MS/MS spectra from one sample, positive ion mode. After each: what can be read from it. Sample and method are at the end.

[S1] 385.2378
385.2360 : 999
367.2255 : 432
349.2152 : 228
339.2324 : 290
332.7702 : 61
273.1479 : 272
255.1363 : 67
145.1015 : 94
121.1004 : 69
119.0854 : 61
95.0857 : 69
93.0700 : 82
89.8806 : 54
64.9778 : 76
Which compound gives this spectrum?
Composition C24H33O4+; not identified further. Eluted at 238 s.
Fragment ions: 385.2360: precursor | 367.2255: C24H31O3+ (H2O lost) | 349.2152: C24H29O2+ (2 H2O lost) | 339.2324: C23H31O2+ (CH2O2 lost) | 273.1479: C17H21O3+ | 145.1015: C11H13+ | 121.1004: C9H13+ | 119.0854: C9H11+ | 95.0857: C7H11+ | 93.0700: C7H9+

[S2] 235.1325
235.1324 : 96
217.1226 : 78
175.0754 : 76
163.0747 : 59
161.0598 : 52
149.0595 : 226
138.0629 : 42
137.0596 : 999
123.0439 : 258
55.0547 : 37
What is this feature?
Composition C14H19O3+; not identified further. Eluted at 244 s.
Fragment ions: 235.1324: precursor | 217.1226: C14H17O2+ (H2O lost) | 175.0754: C11H11O2+ (C3H8O lost) | 163.0747: C10H11O2+ (C4H8O lost) | 161.0598: C10H9O2+ (C4H10O lost) | 149.0595: C9H9O2+ (C5H10O lost) | 137.0596: C8H9O2+ (C6H10O lost) | 123.0439: C7H7O2+

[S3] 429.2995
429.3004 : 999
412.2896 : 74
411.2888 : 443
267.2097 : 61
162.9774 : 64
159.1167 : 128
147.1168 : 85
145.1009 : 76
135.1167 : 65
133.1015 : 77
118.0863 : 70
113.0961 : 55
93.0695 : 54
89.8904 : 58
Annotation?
Composition C27H41O4+; not identified further. Eluted at 246 s.
Fragment ions: 429.3004: precursor | 411.2888: C27H39O3+ (H2O lost) | 267.2097: C20H27+ | 159.1167: C12H15+ | 147.1168: C11H15+ | 145.1009: C11H13+ | 135.1167: C10H15+ | 133.1015: C10H13+ | 113.0961: C7H13O+ | 93.0695: C7H9+

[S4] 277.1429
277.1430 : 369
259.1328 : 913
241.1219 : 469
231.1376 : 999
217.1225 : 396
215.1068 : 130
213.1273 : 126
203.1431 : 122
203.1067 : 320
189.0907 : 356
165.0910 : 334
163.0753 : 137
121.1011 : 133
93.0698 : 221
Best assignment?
Composition C16H21O4+; not identified further. Eluted at 249 s.
Possible structures (probability): CC1=C(C)C(=O)C(CCC2(C)CCC(=O)O2)=C(C)C1=O as [M+H]+, p=0.11 | CC(=CCC1=C(C)C(=O)C(C)=C(C)C1=O)CCC(=O)O as [M+H]+, p=0.07 | Tocopheronic acid, CC1=C(C)C(=O)C(CCC(C)(O)CCC(=O)O)=C(C)C1=O as [M+H-H2O]+, p=0.06 | something else, p=0.76
Fragment ions: 277.1430: precursor | 259.1328: C16H19O3+ (H2O lost) | 241.1219: C16H17O2+ (2 H2O lost) | 231.1376: C15H19O2+ (CH2O2 lost) | 217.1225: C14H17O2+ (C2H4O2 lost) | 215.1068: C14H15O2+ (C2H6O2 lost) | 213.1273: C15H17O+ (CH2O2 + H2O lost) | 203.1431: C14H19O+ (C2H2O3 lost) | 203.1067: C13H15O2+ (C3H6O2 lost) | 189.0907: C12H13O2+ (C4H8O2 lost) | 165.0910: C10H13O2+ | 163.0753: C10H11O2+ | 121.1011: C9H13+ | 93.0698: C7H9+

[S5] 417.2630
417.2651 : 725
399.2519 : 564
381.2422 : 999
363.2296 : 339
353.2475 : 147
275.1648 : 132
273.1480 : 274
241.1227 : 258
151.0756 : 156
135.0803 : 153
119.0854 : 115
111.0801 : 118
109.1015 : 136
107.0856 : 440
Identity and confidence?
Composition C25H37O5+; not identified further. Eluted at 251 s.
Fragment ions: 417.2651: precursor | 399.2519: C25H35O4+ (H2O lost) | 381.2422: C25H33O3+ (2 H2O lost) | 353.2475: C24H33O2+ (CH2O2 + H2O lost) | 275.1648: C17H23O3+ | 273.1480: C17H21O3+ | 241.1227: C16H17O2+ | 151.0756: C9H11O2+ | 135.0803: C9H11O+ | 119.0854: C9H11+ | 111.0801: C7H11O+ | 109.1015: C8H13+ | 107.0856: C8H11+

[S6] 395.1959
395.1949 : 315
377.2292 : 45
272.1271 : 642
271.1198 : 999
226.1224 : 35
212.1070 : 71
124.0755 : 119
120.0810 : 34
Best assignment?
Ion formula probably C23H27N2O4+. Eluted at 257 s.
Fragment ions: 395.1949: precursor | 272.1271: C16H18NO3+ | 271.1198: C16H17NO3+• | 212.1070: C14H14NO+ | 124.0755: C7H10NO+

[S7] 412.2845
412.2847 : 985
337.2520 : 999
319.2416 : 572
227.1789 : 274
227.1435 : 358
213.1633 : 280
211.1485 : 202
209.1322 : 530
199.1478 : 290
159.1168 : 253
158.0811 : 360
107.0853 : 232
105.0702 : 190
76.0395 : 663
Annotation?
Composition C26H38NO3+; not identified further. Class: Steroids and steroid derivatives. Eluted at 269 s.
Fragment ions: 412.2847: precursor | 337.2520: C24H33O+ (C2H5NO2 lost) | 319.2416: C24H31+ (C2H7NO3 lost) | 227.1789: C17H23+ | 227.1435: C16H19O+ | 213.1633: C16H21+ | 211.1485: C16H19+ | 209.1322: C16H17+ | 199.1478: C15H19+ | 159.1168: C12H15+ | 158.0811: C7H12NO3+ | 107.0853: C8H11+ | 105.0702: C8H9+ | 76.0395: C2H6NO2+

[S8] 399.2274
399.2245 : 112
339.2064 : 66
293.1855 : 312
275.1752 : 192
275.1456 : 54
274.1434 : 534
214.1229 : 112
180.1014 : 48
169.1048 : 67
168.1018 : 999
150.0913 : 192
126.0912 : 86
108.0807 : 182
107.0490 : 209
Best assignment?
Ion C23H31N2O4+, likely [M+H]+ of C23H30N2O4; structure open. Eluted at 275 s.
Fragment ions: 399.2245: precursor | 339.2064: C21H27N2O2+ (C2H4O2 lost) | 293.1855: C16H25N2O3+ | 275.1752: C16H23N2O2+ | 274.1434: C16H20NO3+ | 214.1229: C14H16NO+ | 180.1014: C10H14NO2+ | 168.1018: C9H14NO2+ | 150.0913: C9H12NO+ | 126.0912: C7H12NO+ | 108.0807: C7H10N+ | 107.0490: C7H7O+

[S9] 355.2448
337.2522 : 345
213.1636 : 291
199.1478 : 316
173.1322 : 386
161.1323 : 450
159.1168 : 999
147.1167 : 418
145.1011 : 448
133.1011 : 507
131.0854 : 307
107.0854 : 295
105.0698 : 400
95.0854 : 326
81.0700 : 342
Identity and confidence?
Ion C18H36NaO5+; neutral C18H36O5, RDBE 1; structure open. Eluted at 280 s.
Fragment ions: 213.1636: C16H21+ | 199.1478: C15H19+ | 173.1322: C13H17+ | 161.1323: C12H17+ | 159.1168: C12H15+ | 147.1167: C11H15+ | 145.1011: C11H13+ | 133.1011: C10H13+ | 131.0854: C10H11+ | 107.0854: C8H11+ | 105.0698: C8H9+ | 95.0854: C7H11+ | 81.0700: C6H9+

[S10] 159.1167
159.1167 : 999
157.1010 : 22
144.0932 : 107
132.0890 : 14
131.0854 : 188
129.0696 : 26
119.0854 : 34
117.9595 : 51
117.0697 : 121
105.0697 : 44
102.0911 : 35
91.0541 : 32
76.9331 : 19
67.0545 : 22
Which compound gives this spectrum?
Composition C12H15+; not identified further. Possibly formed in the source. Eluted at 281 s.
Fragment ions: 159.1167: precursor | 144.0932: C11H12+• | 131.0854: C10H11+ (C2H4 lost) | 129.0696: C10H9+ (C2H6 lost) | 119.0854: C9H11+ (C3H4 lost) | 117.0697: C9H9+ (C3H6 lost) | 105.0697: C8H9+ (C4H6 lost) | 91.0541: C7H7+ (C5H8 lost) | 67.0545: C5H7+ (C7H8 lost)

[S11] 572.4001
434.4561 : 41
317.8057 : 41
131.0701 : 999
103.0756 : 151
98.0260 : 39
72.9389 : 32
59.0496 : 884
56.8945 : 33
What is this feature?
Ion C27H58NO11+, likely [M+NH4]+ of C27H54O11; structure open. Eluted at 298 s.
Possible structures for C27H54O11 [M+NH4]+ (probability): CC(O)COC(C)COC(C)COC(C)COC(C)COC(C)COC(C)COC(C)COC(C)C(=O)O (in silico), p=0.10 | CC(O)COC(C)COC(C)COC(C)C(=O)OC(C)COC(C)COC(C)COC(C)COC(C)CO, p=0.08 | CC(O)COC(C)COC(C)COC(C)COC(C)COC(C)COC(C)COC(C)COCCC(=O)O, p=0.07 | something else, p=0.75
Fragment ions: 131.0701: C6H11O3+ | 103.0756: C5H11O2+ | 59.0496: C3H7O+

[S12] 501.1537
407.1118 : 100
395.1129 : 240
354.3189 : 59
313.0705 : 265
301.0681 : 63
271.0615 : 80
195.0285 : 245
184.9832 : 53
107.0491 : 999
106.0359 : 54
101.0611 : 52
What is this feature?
Ion C29H25O8+, likely [M+H]+ of C29H24O8; structure open. Eluted at 316 s.
Possible structures for C29H24O8 [M+H]+ (probability): gericudranin D, O=C1c2c(O)c(Cc3ccc(O)cc3)c(O)c(Cc3ccc(O)cc3)c2OC(c2ccc(O)cc2)C1O, p=0.13 | something else, p=0.87
Fragment ions: 407.1118: C23H19O7+ (C6H6O lost) | 395.1129: C22H19O7+ | 313.0705: C17H13O6+ | 195.0285: C9H7O5+ | 107.0491: C7H7O+

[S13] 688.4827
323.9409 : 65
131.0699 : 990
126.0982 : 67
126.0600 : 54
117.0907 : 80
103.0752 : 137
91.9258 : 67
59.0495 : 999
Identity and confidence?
Ion C33H70NO13+, likely [M+NH4]+ of C33H66O13; structure open. Eluted at 333 s.
Possible structures for C33H66O13 [M+NH4]+ (probability): CC(O)COC(C)COC(C)COC(C)COC(C)COC(C)COC(C)COC(C)COC(C)COC(C)COC(C)C(=O)O (in silico), p=0.10 | CC(O)COC(C)COC(C)COC(C)COC(C)COC(C)COC(C)COC(C)COC(C)COC(C)COCCC(=O)O, p=0.08 | something else, p=0.82
Fragment ions: 131.0699: C6H11O3+ | 117.0907: C6H13O2+ | 103.0752: C5H11O2+ | 59.0495: C3H7O+

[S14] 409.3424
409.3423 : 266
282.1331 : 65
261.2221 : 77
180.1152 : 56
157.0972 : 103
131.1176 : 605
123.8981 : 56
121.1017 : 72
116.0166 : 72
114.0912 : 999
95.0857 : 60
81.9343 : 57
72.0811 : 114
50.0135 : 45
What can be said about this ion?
Composition C24H45N2O3+; not identified further. Eluted at 333 s.
Fragment ions: 409.3423: precursor | 157.0972: C7H13N2O2+ | 131.1176: C6H15N2O+ | 121.1017: C9H13+ | 114.0912: C6H12NO+ | 95.0857: C7H11+ | 72.0811: C4H10N+

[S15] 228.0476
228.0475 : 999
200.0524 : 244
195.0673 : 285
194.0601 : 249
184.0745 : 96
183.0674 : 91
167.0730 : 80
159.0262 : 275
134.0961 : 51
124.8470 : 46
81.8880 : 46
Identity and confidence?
Ion C13H10NOS+; neutral C13H9NOS, RDBE 10; structure open. Eluted at 335 s.
Fragment ions: 228.0475: precursor | 200.0524: C12H10NS+ (CO lost) | 195.0673: C13H9NO+• | 194.0601: C13H8NO+ (H2S lost) | 184.0745: C12H10NO+ (CS lost) | 183.0674: C12H9NO+• | 167.0730: C12H9N+• | 159.0262: C10H7S+ (C3H3NO lost)

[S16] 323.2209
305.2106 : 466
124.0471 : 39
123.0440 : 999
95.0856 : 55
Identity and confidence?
Ion C19H31O4+, likely [M+H]+ of C19H30O4; structure open. Eluted at 343 s.
Possible structures for C19H30O4 [M+H]+ (probability): O=C(O)CCCCCCCCCCCCc1cc(O)cc(O)c1 (in silico), p=0.17 | something else, p=0.83
Fragment ions: 305.2106: C19H29O3+ (H2O lost) | 123.0440: C7H7O2+ | 95.0856: C7H11+

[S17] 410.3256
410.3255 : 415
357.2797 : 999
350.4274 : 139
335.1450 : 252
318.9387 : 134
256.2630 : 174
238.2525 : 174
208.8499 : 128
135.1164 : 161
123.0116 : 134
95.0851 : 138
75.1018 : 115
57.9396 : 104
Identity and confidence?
Composition C24H44NO4+; not identified further. Class: Steroids and steroid derivatives. Eluted at 345 s.
Possible structures for C24H40O4 [M+NH4]+ (probability): Hyodeoxycholic acid, CC(CCC(=O)O)C1CCC2C3CC(O)C4CC(O)CCC4(C)C3CCC12C, p=0.09 | Isodeoxycholic acid, CC(CCC(=O)O)C1CCC2C3C(O)CC4CCCCC4(C)C3CC(O)C12C, p=0.05 | CC(CCCC1C(C)CCC2C1C(=O)CC1CC(O)CCC12C)CCC(=O)O, p=0.04 | CC1C(O)C2C3CCC(CCCC(=O)O)C3(C)CCC2C2(C)CCC(O)CC12, p=0.03 | Deoxycholic acid, CC(CCC(=O)O)C1CCC2C3CCC4CC(O)CCC4(C)C3CC(O)C12C, p=0.03 | something else, p=0.76
Fragment ions: 410.3255: precursor | 357.2797: C24H37O2+ (2 H2O + NH3 lost) | 256.2630: C16H34NO+ | 238.2525: C16H32N+ | 135.1164: C10H15+ | 95.0851: C7H11+

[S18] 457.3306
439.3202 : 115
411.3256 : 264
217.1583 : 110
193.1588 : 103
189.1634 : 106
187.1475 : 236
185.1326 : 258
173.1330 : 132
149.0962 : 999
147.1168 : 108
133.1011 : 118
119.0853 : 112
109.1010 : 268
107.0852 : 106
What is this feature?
Composition C29H45O4+; not identified further. Eluted at 366 s.
Fragment ions: 439.3202: C29H43O3+ (H2O lost) | 411.3256: C28H43O2+ (CH2O2 lost) | 217.1583: C15H21O+ | 193.1588: C13H21O+ | 189.1634: C14H21+ | 187.1475: C14H19+ | 185.1326: C14H17+ | 173.1330: C13H17+ | 149.0962: C10H13O+ | 147.1168: C11H15+ | 133.1011: C10H13+ | 119.0853: C9H11+ | 109.1010: C8H13+ | 107.0852: C8H11+

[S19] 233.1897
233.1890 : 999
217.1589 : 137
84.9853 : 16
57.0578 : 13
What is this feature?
Composition C16H25O+; not identified further. Eluted at 414 s.
Possible structures for C16H24O [M+H]+ (probability): 4-[(4-tert-butylphenyl)methyl]oxane, CC(C)(C)c1ccc(CC2CCOCC2)cc1, p=0.06 | 1-(2,6,6-Trimethyl-2-cyclohexen-1-yl)-1,6-heptadien-3-one, C=CCCC(=O)C=CC1C(C)=CCCC1(C)C, p=0.04 | something else, p=0.90
Fragment ions: 233.1890: precursor | 217.1589: C15H21O+ (CH4 lost)

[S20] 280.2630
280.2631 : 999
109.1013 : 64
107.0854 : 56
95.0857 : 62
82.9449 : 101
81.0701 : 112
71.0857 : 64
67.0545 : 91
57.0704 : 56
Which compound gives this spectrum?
Composition C18H34NO+; not identified further. Eluted at 430 s.
Fragment ions: 280.2631: precursor | 109.1013: C8H13+ | 107.0854: C8H11+ | 95.0857: C7H11+ | 81.0701: C6H9+ | 71.0857: C5H11+ | 67.0545: C5H7+ | 57.0704: C4H9+

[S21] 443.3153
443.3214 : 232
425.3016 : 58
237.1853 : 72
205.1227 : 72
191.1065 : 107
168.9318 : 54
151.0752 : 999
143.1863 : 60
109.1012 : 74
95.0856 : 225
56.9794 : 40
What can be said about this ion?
Composition C28H43O4+; not identified further. Eluted at 457 s.
Fragment ions: 237.1853: C15H25O2+ | 205.1227: C13H17O2+ | 191.1065: C12H15O2+ | 151.0752: C9H11O2+ | 109.1012: C8H13+ | 95.0856: C7H11+

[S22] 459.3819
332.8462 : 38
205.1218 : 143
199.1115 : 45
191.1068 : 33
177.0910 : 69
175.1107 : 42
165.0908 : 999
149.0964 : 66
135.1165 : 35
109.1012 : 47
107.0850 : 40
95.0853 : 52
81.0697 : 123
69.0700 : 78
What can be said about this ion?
Composition C30H51O3+; not identified further. Class: Prenol lipids. Eluted at 471 s.
Fragment ions: 205.1218: C13H17O2+ | 199.1115: C14H15O+ | 177.0910: C11H13O2+ | 175.1107: C12H15O+ | 165.0908: C10H13O2+ | 149.0964: C10H13O+ | 109.1012: C8H13+ | 107.0850: C8H11+ | 95.0853: C7H11+ | 81.0697: C6H9+ | 69.0700: C5H9+

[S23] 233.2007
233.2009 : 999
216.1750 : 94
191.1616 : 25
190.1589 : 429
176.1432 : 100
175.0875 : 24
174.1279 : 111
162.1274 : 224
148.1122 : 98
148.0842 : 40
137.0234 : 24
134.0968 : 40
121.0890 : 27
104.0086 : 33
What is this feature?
Ion C15H25N2+, likely [M+H]+ of C15H24N2; structure open. Eluted at 706 s.
Fragment ions: 233.2009: precursor | 216.1750: C15H22N+ (NH3 lost) | 190.1589: C13H20N+ (C2H5N lost) | 176.1432: C12H18N+ (C3H7N lost) | 174.1279: C12H16N+ (C3H9N lost) | 162.1274: C11H16N+ (C4H9N lost) | 148.1122: C10H14N+ (C5H11N lost) | 134.0968: C9H12N+ (C6H13N lost)

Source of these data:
Organism or sample type: Rattus
Acquired on: Q Exactive
Preparation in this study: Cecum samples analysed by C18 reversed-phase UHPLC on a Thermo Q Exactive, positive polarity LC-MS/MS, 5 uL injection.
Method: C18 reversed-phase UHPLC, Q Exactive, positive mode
Material: cecum
Study: SEED - Rat Cecum
Accession: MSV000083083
